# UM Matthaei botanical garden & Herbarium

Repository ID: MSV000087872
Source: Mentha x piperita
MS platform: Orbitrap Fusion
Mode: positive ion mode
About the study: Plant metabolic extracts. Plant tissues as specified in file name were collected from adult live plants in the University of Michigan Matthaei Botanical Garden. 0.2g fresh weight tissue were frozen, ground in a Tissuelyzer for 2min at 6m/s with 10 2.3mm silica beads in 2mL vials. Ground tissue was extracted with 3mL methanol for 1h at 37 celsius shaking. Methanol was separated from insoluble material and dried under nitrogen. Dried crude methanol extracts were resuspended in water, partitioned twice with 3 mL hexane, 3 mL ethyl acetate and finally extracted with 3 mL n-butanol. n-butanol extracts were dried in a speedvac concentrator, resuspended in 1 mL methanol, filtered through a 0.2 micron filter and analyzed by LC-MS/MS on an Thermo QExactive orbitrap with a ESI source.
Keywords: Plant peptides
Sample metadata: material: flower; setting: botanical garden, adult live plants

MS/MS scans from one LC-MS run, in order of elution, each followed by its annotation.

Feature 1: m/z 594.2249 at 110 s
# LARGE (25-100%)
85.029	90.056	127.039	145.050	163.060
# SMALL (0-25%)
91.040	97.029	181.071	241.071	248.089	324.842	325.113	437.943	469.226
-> Ion formula C21H40NO18+; adduct and structure open. Class: Organooxygen compounds.
Peak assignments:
- 85.029 C4H5O2+
- 91.040 C3H7O3+
- 97.029 C5H5O2+
- 127.039 C6H7O3+
- 145.050 C6H9O4+
- 163.060 C6H11O5+
- 325.113 C12H21O10+

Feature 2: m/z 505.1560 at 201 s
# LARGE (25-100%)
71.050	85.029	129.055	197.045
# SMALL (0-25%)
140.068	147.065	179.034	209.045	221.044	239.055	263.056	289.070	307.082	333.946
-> Likely formula C21H28O14 ([M+H]+, ion C21H29O14+).
Peak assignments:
- 71.050 C4H7O+
- 85.029 C4H5O2+
- 129.055 C6H9O3+
- 147.065 C6H11O4+
- 179.034 C9H7O4+
- 197.045 C9H9O5+
- 209.045 C10H9O5+
- 239.055 C11H11O6+
- 263.056 C13H11O6+
- 307.082 C15H15O7+ (loss of C6H14O7)

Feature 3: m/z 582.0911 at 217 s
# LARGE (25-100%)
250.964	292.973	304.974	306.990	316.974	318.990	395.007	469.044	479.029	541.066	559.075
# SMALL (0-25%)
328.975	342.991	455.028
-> Unknown.

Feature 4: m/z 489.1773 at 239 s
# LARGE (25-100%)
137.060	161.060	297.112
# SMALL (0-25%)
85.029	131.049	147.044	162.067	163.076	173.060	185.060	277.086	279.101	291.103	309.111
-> Ion formula C25H29O10+; adduct and structure open.
Peak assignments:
- 85.029 C4H5O2+
- 131.049 C9H7O+
- 137.060 C8H9O2+
- 147.044 C9H7O2+
- 161.060 C10H9O2+
- 163.076 C10H11O2+
- 173.060 C11H9O2+
- 185.060 C12H9O2+
- 277.086 C18H13O3+
- 279.101 C18H15O3+
- 291.103 C19H15O3+ (loss of C6H14O7)
- 297.112 C18H17O4+ (loss of C7H12O6)

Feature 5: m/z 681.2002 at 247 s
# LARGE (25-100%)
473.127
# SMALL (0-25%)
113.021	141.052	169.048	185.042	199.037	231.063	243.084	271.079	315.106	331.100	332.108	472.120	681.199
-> Likely formula C29H38O17 ([M+Na]+, ion C29H38NaO17+).
Peak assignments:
- 169.048 C6H10NaO4+
- 185.042 C6H10NaO5+
- 231.063 C11H12NaO4+
- 331.100 C12H20NaO9+
- 472.120 C18H25NaO13+•
- 473.127 C18H26NaO13+
- 681.199 C29H38NaO17+ (precursor)

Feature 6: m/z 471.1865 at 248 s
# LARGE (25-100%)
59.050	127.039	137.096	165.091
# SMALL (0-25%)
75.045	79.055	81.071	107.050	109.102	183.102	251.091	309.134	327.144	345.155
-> Ion formula C22H31O11+; adduct and structure open. Class: Saccharolipids.
Peak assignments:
- 59.050 C3H7O+
- 75.045 C3H7O2+
- 79.055 C6H7+
- 81.071 C6H9+
- 107.050 C7H7O+
- 109.102 C8H13+
- 127.039 C6H7O3+
- 137.096 C9H13O+
- 165.091 C10H13O2+
- 183.102 C10H15O3+
- 309.134 C16H21O6+ (loss of C6H10O5)
- 327.144 C16H23O7+ (loss of C6H8O4)
- 345.155 C16H25O8+ (loss of C6H6O3)

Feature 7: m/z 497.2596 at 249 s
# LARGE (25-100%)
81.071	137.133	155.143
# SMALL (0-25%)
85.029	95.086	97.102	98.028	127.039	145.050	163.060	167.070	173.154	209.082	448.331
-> Ion formula C22H41O12+; adduct and structure open.
Peak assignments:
- 81.071 C6H9+
- 85.029 C4H5O2+
- 95.086 C7H11+
- 97.102 C7H13+
- 127.039 C6H7O3+
- 137.133 C10H17+
- 145.050 C6H9O4+
- 155.143 C10H19O+
- 163.060 C6H11O5+
- 167.070 C9H11O3+
- 173.154 C10H21O2+
- 209.082 C11H13O4+

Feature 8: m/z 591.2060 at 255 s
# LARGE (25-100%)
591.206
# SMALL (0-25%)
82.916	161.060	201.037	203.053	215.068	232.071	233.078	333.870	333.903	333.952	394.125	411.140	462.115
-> Likely formula C27H36O13 ([M+Na]+, ion C27H36NaO13+).
Possible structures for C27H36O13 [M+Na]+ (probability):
- COc1cc(C(O)C(CO)Oc2c(OC)cc(C=CCOC3OC(CO)C(O)C(O)C3O)cc2OC)ccc1O, p=17%
- something else, p=83%
Peak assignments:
- 161.060 C10H9O2+
- 201.037 C6H10NaO6+
- 203.053 C6H12NaO6+
- 215.068 C11H12NaO3+
- 232.071 C11H13NaO4+•
- 233.078 C11H14NaO4+
- 462.115 C20H23NaO11+•
- 591.206 C27H36NaO13+ (precursor)

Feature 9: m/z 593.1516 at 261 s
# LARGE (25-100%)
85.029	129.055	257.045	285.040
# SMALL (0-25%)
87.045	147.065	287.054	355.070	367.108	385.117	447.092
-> Likely formula C27H28O15 ([M+H]+, ion C27H29O15+).
Possible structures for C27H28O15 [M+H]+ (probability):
- CC1OC(OCC2OC(Oc3ccc4c(c3)oc3c5ccc(O)c(O)c5oc(=O)c43)C(O)C(O)C2O)C(O)C(O)C1O (in silico), p=9%
- CC1OC(OC2C(Oc3ccc4c(c3)oc3c5ccc(O)c(O)c5oc(=O)c43)OC(CO)C(O)C2O)C(O)C(O)C1O (in silico), p=3%
- something else, p=88%
Peak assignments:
- 85.029 C4H5O2+
- 129.055 C6H9O3+
- 147.065 C6H11O4+
- 257.045 C14H9O5+
- 285.040 C15H9O6+
- 447.092 C21H19O11+ (loss of C6H10O4)

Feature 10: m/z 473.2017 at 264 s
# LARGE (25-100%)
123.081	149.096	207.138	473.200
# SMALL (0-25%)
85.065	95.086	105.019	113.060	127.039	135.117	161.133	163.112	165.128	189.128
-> Unassigned.

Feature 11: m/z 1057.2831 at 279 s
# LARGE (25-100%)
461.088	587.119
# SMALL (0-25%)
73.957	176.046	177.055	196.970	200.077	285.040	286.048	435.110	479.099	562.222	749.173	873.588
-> No annotation.

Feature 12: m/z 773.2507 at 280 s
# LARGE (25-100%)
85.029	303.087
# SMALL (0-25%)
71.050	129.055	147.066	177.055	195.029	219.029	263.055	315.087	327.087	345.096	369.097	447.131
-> Likely formula C34H44O20 ([M+H]+, ion C34H45O20+). Class: Flavonoids.
Possible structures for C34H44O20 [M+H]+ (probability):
- alpha-Glucosyl Hesperidin, COc1ccc(C2CC(=O)c3c(O)cc(OC4OC(COC5OC(C)C(O)C(O)C5O)C(OC5OC(CO)C(O)C(O)C5O)C(O)C4O)cc3O2)cc1O, p=8%
- COc1ccc(C2CC(=O)c3c(O)cc(OC4OC(COC5OC(CO)C(O)C(O)C5O)C(O)C(O)C4OC4OC(C)C(O)C(O)C4O)cc3O2)cc1O (in silico), p=5%
- COc1ccc(C2CC(=O)c3c(O)cc(OC4OC(COC5OC(C)C(O)C(O)C5O)C(O)C(O)C4OC4OC(CO)C(O)C(O)C4O)cc3O2)cc1O, p=4%
- COc1cc(C2CC(=O)c3c(O)cc(OC4OC(CO)C(O)C(O)C4O)cc3O2)ccc1OC1OC(COC2OC(C)C(O)C(O)C2O)C(O)C(O)C1O, p=4%
- something else, p=79%
Peak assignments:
- 71.050 C4H7O+
- 85.029 C4H5O2+
- 129.055 C6H9O3+
- 147.066 C6H11O4+
- 177.055 C10H9O3+
- 195.029 C9H7O5+
- 219.029 C11H7O5+
- 263.055 C13H11O6+
- 303.087 C16H15O6+
- 315.087 C17H15O6+
- 327.087 C18H15O6+
- 345.096 C18H17O7+
- 369.097 C20H17O7+
- 447.131 C22H23O10+

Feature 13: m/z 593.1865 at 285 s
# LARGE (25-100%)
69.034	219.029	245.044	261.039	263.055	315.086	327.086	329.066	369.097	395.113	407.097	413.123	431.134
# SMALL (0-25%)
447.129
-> Ion formula C28H33O14+; adduct and structure open.
Peak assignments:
- 69.034 C4H5O+
- 219.029 C11H7O5+
- 245.044 C13H9O5+
- 261.039 C13H9O6+
- 263.055 C13H11O6+
- 315.086 C17H15O6+
- 327.086 C18H15O6+
- 329.066 C17H13O7+
- 369.097 C20H17O7+
- 395.113 C22H19O7+ (loss of C6H14O7)
- 407.097 C19H19O10+ (loss of C9H14O4)
- 413.123 C22H21O8+ (loss of C6H12O6)
- 431.134 C22H23O9+ (loss of C6H10O5)
- 447.129 C22H23O10+ (loss of C6H10O4)

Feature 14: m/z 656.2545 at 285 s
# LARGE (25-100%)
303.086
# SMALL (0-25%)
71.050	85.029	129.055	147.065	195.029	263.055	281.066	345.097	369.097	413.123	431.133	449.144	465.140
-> Likely formula C30H38O15 ([M+NH4]+, ion C30H42NO15+). Class: Flavonoids.
Peak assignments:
- 71.050 C4H7O+
- 85.029 C4H5O2+
- 129.055 C6H9O3+
- 263.055 C13H11O6+
- 303.086 C16H15O6+
- 345.097 C18H17O7+
- 449.144 C22H25O10+

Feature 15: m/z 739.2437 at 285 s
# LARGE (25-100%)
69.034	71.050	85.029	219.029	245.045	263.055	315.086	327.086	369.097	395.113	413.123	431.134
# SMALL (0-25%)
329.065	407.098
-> Tentative composition C34H43O18+.
Peak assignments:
- 69.034 C4H5O+
- 71.050 C4H7O+
- 85.029 C4H5O2+
- 219.029 C11H7O5+
- 245.045 C13H9O5+
- 263.055 C13H11O6+
- 315.086 C17H15O6+
- 327.086 C18H15O6+
- 329.065 C17H13O7+
- 369.097 C20H17O7+
- 395.113 C22H19O7+
- 407.098 C19H19O10+
- 413.123 C22H21O8+
- 431.134 C22H23O9+

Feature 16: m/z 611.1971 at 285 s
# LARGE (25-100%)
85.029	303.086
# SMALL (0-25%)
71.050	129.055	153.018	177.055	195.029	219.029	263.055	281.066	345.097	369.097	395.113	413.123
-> Neohesperidin, COc1ccc(C2CC(=O)c3c(O)cc(OC4OC(CO)C(O)C(O)C4OC4OC(C)C(O)C(O)C4O)cc3O2)cc1O or a close isomer (C28H34O15, [M+H]+). Class: Flavonoids.
Possible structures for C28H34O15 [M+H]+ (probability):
- Hesperidin, COc1ccc(C2CC(=O)c3c(O)cc(OC4OC(COC5OC(C)C(O)C(O)C5O)C(O)C(O)C4O)cc3O2)cc1O, p=30%
- Neohesperidin, COc1ccc(C2CC(=O)c3c(O)cc(OC4OC(CO)C(O)C(O)C4OC4OC(C)C(O)C(O)C4O)cc3O2)cc1O, p=15%
- something else, p=55%
Peak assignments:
- 71.050 C4H7O+
- 85.029 C4H5O2+
- 129.055 C6H9O3+
- 153.018 C7H5O4+
- 177.055 C10H9O3+
- 195.029 C9H7O5+
- 219.029 C11H7O5+
- 263.055 C13H11O6+
- 281.066 C13H13O7+
- 303.086 C16H15O6+
- 345.097 C18H17O7+
- 369.097 C20H17O7+
- 413.123 C22H21O8+ (loss of C6H14O7)

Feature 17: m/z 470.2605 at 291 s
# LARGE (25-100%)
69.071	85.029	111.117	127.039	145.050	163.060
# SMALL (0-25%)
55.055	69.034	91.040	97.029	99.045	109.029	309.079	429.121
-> Likely formula C20H36O11 ([M+NH4]+, ion C20H40NO11+). Class: Fatty Acyls.
Peak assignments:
- 55.055 C4H7+
- 69.034 C4H5O+
- 69.071 C5H9+
- 85.029 C4H5O2+
- 91.040 C3H7O3+
- 97.029 C5H5O2+
- 109.029 C6H5O2+
- 111.117 C8H15+
- 127.039 C6H7O3+
- 145.050 C6H9O4+
- 163.060 C6H11O5+

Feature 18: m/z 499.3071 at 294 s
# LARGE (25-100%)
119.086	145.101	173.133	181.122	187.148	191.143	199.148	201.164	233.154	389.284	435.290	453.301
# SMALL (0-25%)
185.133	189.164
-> Ion formula C30H43O6+; adduct and structure open.
Peak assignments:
- 119.086 C9H11+
- 145.101 C11H13+
- 173.133 C13H17+
- 181.122 C11H17O2+
- 185.133 C14H17+
- 187.148 C14H19+
- 189.164 C14H21+
- 191.143 C13H19O+
- 199.148 C15H19+
- 201.164 C15H21+
- 233.154 C15H21O2+
- 389.284 C28H37O+ (loss of C2H6O5)
- 435.290 C29H39O3+ (loss of CH2O2 + H2O)
- 453.301 C29H41O4+ (loss of CH2O2)

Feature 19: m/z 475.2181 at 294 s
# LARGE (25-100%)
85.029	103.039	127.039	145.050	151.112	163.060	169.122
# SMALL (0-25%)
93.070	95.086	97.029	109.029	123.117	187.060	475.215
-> Ion formula C22H35O11+; adduct and structure open. Class: Saccharolipids.
Peak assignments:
- 85.029 C4H5O2+
- 93.070 C7H9+
- 95.086 C7H11+
- 97.029 C5H5O2+
- 103.039 C4H7O3+
- 109.029 C6H5O2+
- 123.117 C9H15+
- 127.039 C6H7O3+
- 145.050 C6H9O4+
- 151.112 C10H15O+
- 163.060 C6H11O5+
- 169.122 C10H17O2+
- 187.060 C8H11O5+
- 475.215 C22H35O11+ (precursor)

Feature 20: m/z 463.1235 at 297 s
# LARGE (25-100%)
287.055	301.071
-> Ion formula C22H23O11+; adduct and structure open.
Peak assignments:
- 287.055 C15H11O6+ (loss of C7H12O5)
- 301.071 C16H13O6+ (loss of C6H10O5)

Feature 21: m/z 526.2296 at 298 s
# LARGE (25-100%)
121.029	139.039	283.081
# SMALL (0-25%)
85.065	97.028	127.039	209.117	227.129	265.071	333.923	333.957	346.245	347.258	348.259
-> Likely formula C25H32O11 ([M+NH4]+, ion C25H36NO11+). Class: Fatty Acyls.
Possible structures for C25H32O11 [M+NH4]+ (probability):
- O=C(O)CC1CCC(=O)C1CC=CCCOC1OC(COC(=O)c2ccc(O)cc2)C(O)C(O)C1O (in silico), p=19%
- something else, p=81%
Peak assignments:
- 85.065 C5H9O+
- 97.028 C5H5O2+
- 121.029 C7H5O2+
- 139.039 C7H7O3+
- 209.117 C12H17O3+
- 227.129 C12H19O4+
- 265.071 C13H13O6+
- 283.081 C13H15O7+
- 347.258 C22H35O3+ (loss of C3HNO8)

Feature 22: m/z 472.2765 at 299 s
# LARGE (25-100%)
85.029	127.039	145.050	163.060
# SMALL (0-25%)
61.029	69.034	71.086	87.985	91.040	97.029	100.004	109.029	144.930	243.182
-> Likely formula C20H38O11 ([M+NH4]+, ion C20H42NO11+). Class: Fatty Acyls.
Possible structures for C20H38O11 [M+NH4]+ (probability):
- CCCCCCCCOC1OC(CO)C(OC2OC(CO)C(O)C(O)C2O)C(O)C1O, p=18%
- something else, p=82%
Peak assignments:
- 69.034 C4H5O+
- 85.029 C4H5O2+
- 91.040 C3H7O3+
- 97.029 C5H5O2+
- 109.029 C6H5O2+
- 127.039 C6H7O3+
- 145.050 C6H9O4+
- 163.060 C6H11O5+

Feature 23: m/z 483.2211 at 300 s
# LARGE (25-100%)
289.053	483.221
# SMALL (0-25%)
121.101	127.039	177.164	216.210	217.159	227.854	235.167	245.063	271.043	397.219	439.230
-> Likely formula C22H36O10 ([M+Na]+, ion C22H36NaO10+).
Possible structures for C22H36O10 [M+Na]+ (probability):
- CC1=C(CCC(C)O)C(C)(C)CC(OC2OC(COC(=O)CC(=O)O)C(O)C(O)C2O)C1 (in silico), p=8%
- CC(C=CC1C(C)CC(O)CC1(C)C)OC1OC(COC(=O)CC(=O)O)C(O)C(O)C1O (in silico), p=5%
- something else, p=87%
Peak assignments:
- 235.167 C13H24NaO2+
- 245.063 C8H14NaO7+
- 289.053 C9H14NaO9+ (loss of C13H22O)
- 397.219 C19H34NaO7+ (loss of C3H2O3)
- 439.230 C21H36NaO8+ (loss of CO2)
- 483.221 C22H36NaO10+ (precursor)

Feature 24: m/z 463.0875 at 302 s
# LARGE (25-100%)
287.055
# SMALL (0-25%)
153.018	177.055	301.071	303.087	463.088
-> Ion formula C21H19O12+; adduct and structure open. Class: Flavonoids.
Peak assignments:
- 287.055 C15H11O6+ (loss of C6H8O6)
- 301.071 C16H13O6+ (loss of C5H6O6)
- 303.087 C16H15O6+ (loss of C5H4O6)
- 463.088 C21H19O12+ (precursor)

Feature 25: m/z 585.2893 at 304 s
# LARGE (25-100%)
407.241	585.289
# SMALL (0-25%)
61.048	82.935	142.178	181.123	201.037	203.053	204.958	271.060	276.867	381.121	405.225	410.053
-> Likely formula C27H46O12 ([M+Na]+, ion C27H46NaO12+). Class: Prenol lipids.
Peak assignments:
- 201.037 C6H10NaO6+
- 203.053 C6H12NaO6+
- 271.060 C15H11O5+
- 405.225 C21H34NaO6+ (loss of C6H12O6)
- 407.241 C21H36NaO6+ (loss of C6H10O6)
- 585.289 C27H46NaO12+ (precursor)

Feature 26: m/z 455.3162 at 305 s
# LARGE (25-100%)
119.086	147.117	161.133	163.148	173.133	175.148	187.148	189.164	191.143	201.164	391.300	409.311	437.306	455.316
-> Level 3: related to the [M+H]+ ion of a known compound, C=C(C)C1CCC2(C(=O)O)CCC3(C)C(CCC4C5(C)CCC(=O)C(C)(C)C5C(O)CC43C)C12, with -CH4 (-16.0313 Da). Likely C29H42O4, observed as [M+H]+. The scaffold is a hypothesis.
Peak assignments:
- 119.086 C9H11+
- 147.117 C11H15+
- 161.133 C12H17+
- 163.148 C12H19+
- 173.133 C13H17+
- 175.148 C13H19+
- 187.148 C14H19+
- 189.164 C14H21+
- 201.164 C15H21+
- 391.300 C28H39O+ (loss of CH2O2 + H2O)
- 437.306 C29H41O3+ (loss of H2O)
- 455.316 C29H43O4+ (precursor)

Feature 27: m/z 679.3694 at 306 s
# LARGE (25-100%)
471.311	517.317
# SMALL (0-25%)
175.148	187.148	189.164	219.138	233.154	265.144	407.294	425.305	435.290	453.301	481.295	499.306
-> Likely formula C36H54O12 ([M+H]+, ion C36H55O12+).
Peak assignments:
- 175.148 C13H19+
- 187.148 C14H19+
- 189.164 C14H21+
- 219.138 C14H19O2+
- 233.154 C15H21O2+
- 265.144 C15H21O4+
- 407.294 C28H39O2+
- 425.305 C28H41O3+
- 435.290 C29H39O3+
- 453.301 C29H41O4+
- 471.311 C29H43O5+
- 481.295 C30H41O5+ (loss of C6H14O7)
- 499.306 C30H43O6+ (loss of C6H12O6)
- 517.317 C30H45O7+ (loss of C6H10O5)

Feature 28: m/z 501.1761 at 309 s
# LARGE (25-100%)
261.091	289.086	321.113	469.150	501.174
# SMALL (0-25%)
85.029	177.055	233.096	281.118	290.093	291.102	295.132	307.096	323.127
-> Ion formula C26H29O10+; adduct and structure open.
Peak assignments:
- 261.091 C18H13O2+
- 289.086 C19H13O3+
- 291.102 C19H15O3+
- 307.096 C19H15O4+ (loss of C7H14O6)
- 321.113 C20H17O4+ (loss of C6H12O6)
- 323.127 C20H19O4+ (loss of C6H10O6)
- 469.150 C25H25O9+ (loss of CH4O)
- 501.174 C26H29O10+ (precursor)

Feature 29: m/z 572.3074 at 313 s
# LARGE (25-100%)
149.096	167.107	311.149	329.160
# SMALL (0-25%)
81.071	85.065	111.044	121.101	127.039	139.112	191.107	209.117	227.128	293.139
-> Likely formula C28H42O11 ([M+NH4]+, ion C28H46NO11+). Class: Saccharolipids.
Possible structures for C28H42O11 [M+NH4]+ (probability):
- CC(C)(O)C1CC=C(C(=O)OCC2OC(OCCC=CCC3C(=O)CCC3CC(=O)O)C(O)C(O)C2O)CC1, p=44%
- something else, p=56%
Peak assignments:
- 81.071 C6H9+
- 121.101 C9H13+
- 139.112 C9H15O+
- 149.096 C10H13O+
- 167.107 C10H15O2+
- 209.117 C12H17O3+
- 227.128 C12H19O4+
- 293.139 C16H21O5+
- 311.149 C16H23O6+
- 329.160 C16H25O7+

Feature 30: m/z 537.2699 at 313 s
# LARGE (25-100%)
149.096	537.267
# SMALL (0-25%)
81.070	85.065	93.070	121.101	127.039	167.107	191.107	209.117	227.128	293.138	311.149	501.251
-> Ion formula C28H41O10+; adduct and structure open.
Peak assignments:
- 81.070 C6H9+
- 93.070 C7H9+
- 121.101 C9H13+
- 127.039 C6H7O3+
- 149.096 C10H13O+
- 167.107 C10H15O2+
- 191.107 C12H15O2+
- 209.117 C12H17O3+
- 227.128 C12H19O4+
- 293.138 C16H21O5+
- 311.149 C16H23O6+
- 501.251 C28H37O8+ (loss of 2 H2O)
- 537.267 C28H41O10+ (precursor)

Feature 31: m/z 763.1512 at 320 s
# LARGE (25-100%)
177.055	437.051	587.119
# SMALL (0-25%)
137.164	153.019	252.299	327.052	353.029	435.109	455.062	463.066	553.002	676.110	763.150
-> Likely formula C37H30O18 ([M+H]+, ion C37H31O18+). Class: Flavonoids.
Peak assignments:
- 177.055 C10H9O3+
- 435.109 C24H19O8+
- 437.051 C22H13O10+
- 455.062 C22H15O11+
- 463.066 C24H15O10+
- 587.119 C31H23O12+ (loss of C6H8O6)
- 763.150 C37H31O18+ (precursor)

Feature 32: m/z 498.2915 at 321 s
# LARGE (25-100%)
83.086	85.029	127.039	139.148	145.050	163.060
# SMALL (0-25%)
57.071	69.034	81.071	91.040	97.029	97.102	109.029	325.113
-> Likely formula C22H40O11 ([M+NH4]+, ion C22H44NO11+).
Possible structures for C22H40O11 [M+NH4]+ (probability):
- CC(C)=CCCC(C)CCOC1OC(CO)C(OC2OC(CO)C(O)C(O)C2O)C(O)C1O, p=8%
- CC1CCC(C(C)C)C(OC2OC(CO)C(O)C(O)C2OC2OC(CO)C(O)C(O)C2O)C1, p=4%
- something else, p=88%
Peak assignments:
- 57.071 C4H9+
- 81.071 C6H9+
- 83.086 C6H11+
- 85.029 C4H5O2+
- 97.029 C5H5O2+
- 109.029 C6H5O2+
- 127.039 C6H7O3+
- 139.148 C10H19+
- 145.050 C6H9O4+
- 163.060 C6H11O5+

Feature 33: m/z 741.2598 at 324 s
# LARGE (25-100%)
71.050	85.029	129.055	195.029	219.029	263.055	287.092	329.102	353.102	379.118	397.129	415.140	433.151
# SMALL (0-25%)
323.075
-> Likely formula C34H44O18 ([M+H]+, ion C34H45O18+). Class: Flavonoids.
Peak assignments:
- 71.050 C4H7O+
- 85.029 C4H5O2+
- 129.055 C6H9O3+
- 195.029 C9H7O5+
- 219.029 C11H7O5+
- 263.055 C13H11O6+
- 287.092 C16H15O5+
- 329.102 C18H17O6+
- 353.102 C20H17O6+
- 379.118 C22H19O6+
- 397.129 C22H21O7+
- 415.140 C22H23O8+
- 433.151 C22H25O9+
